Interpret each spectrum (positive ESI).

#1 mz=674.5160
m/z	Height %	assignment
117.0907	27.3	C6H13O2+
121.0906	21.0
123.0808	18.9	C8H11O+
175.1089	19.6
175.1365	37.1
184.0752	22.4	C12H10NO+
234.9538	25.2
275.9492	21.7
343.1345	17.5
350.0580	31.5
534.7253	19.6
537.2851	21.0
560.1694	18.9
595.4988	22.4
658.5342	20.3
671.3350	21.0
671.3696	19.6
674.5116	100.0	C37H73NO7P+ (precursor)
Assignment: The ion is best explained as C37H73NO7P+. Elutes at 308 s.

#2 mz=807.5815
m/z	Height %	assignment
275.2052	3.8
357.2823	49.0
358.2863	13.0
413.2415	6.4
415.2862	100.0	C26H39O4+
416.2906	25.7
417.2937	3.6
431.2521	9.0
432.2540	3.8
433.2968	26.2	C26H41O5+
434.3015	8.5
449.2618	24.8
450.2677	7.8
467.2741	7.4	C27H40NaO5+
787.5298	3.8
805.5309	5.1
807.5787	6.0	C48H80NaO8+ (precursor)
Assignment: The ion is C48H80NaO8+. Likely class: Steroids and steroid derivatives. (p = 1.00). Elutes at 312 s.

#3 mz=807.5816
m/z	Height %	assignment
357.2826	42.6
358.2850	10.2
413.2419	3.8
415.2863	100.0	C26H39O4+
416.2896	27.7
417.2892	4.3
431.2531	5.6	C27H36NaO3+
433.2986	35.0	C26H41O5+
434.3007	10.0
449.2630	17.5	C27H38NaO4+
805.5388	5.3
807.5805	6.2	C48H80NaO8+ (precursor)
Assignment: The ion is C48H80NaO8+. (p = 1.00). Elutes at 313 s.

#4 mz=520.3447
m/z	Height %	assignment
86.0968	2.2	C5H12N+
104.1078	18.3	C5H14NO+
125.0012	5.6
184.0759	53.3	C12H10NO+
185.0793	2.8
258.1141	1.8
502.3345	3.7
520.3453	100.0	C26H51NO7P+ (precursor)
Assignment: [M+H]+ of LPC 18:2, C26H50NO7P; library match, given at the level the spectrum supports. (lysophosphatidylcholine). Elutes at 353 s.

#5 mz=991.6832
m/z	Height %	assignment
104.1068	10.5	C5H14NO+
125.0015	3.1
184.0757	66.9	C12H10NO+
313.2743	3.4
384.8630	3.1
459.2437	9.2
496.3469	100.0
497.2063	3.1
497.3510	21.3
498.3464	6.3
518.3271	28.5
519.3356	6.5
599.4462	3.5
700.1861	3.2
927.0453	3.1
991.6805	56.7	C48H101N2O14P2+ (precursor)
Assignment: The ion is C48H101N2O14P2+. Likely class: Glycerophospholipids. (p = 0.97). Elutes at 371 s.

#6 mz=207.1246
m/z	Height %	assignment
83.0595	31.9	C4H7N2+
119.0848	7.3
124.0858	33.3	C6H10N3+
147.0861	6.9
148.0878	47.2	C8H10N3+
149.0932	6.2
150.0691	24.0
162.1042	8.3
163.0996	10.1
165.0887	9.7
165.1142	97.2	C8H13N4+
166.0991	12.5
189.1053	9.4
191.0971	8.3
207.1242	100.0	C10H15N4O+ (precursor)
Assignment: The ion is C10H15N4O+. (p = 1.00). Elutes at 571 s.

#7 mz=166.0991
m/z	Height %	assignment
83.0602	8.3	C4H7N2+
84.0395	3.6
108.0634	3.7
124.0863	84.0	C6H10N3+
125.0865	7.0
148.0891	5.5
166.0986	100.0	C8H12N3O+ (precursor)
Assignment: Ion C8H12N3O+, likely [M+H]+ of C8H11N3O; structure open. Likely class: Organonitrogen compounds. (p = 0.97). Elutes at 624 s.
Possible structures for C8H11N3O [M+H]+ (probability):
- N-(4,6-dimethylpyrimidin-2-yl)acetamide, CC(=O)Nc1nc(C)cc(C)n1 5%
- N-(2,5-dimethylpyrimidin-4-yl)acetamide, CC(=O)Nc1nc(C)ncc1C (in silico) 5%
- other 90%

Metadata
Sample origin: Homo sapiens
Instrument: impact
Sample: material: feces; extract: ethanol-water (9:1); method: C18 reverse phase, ESI positive, Maxis Impact HD; time: day 18; clinical group: healthy
Dataset: Malawi Legume Study
Repository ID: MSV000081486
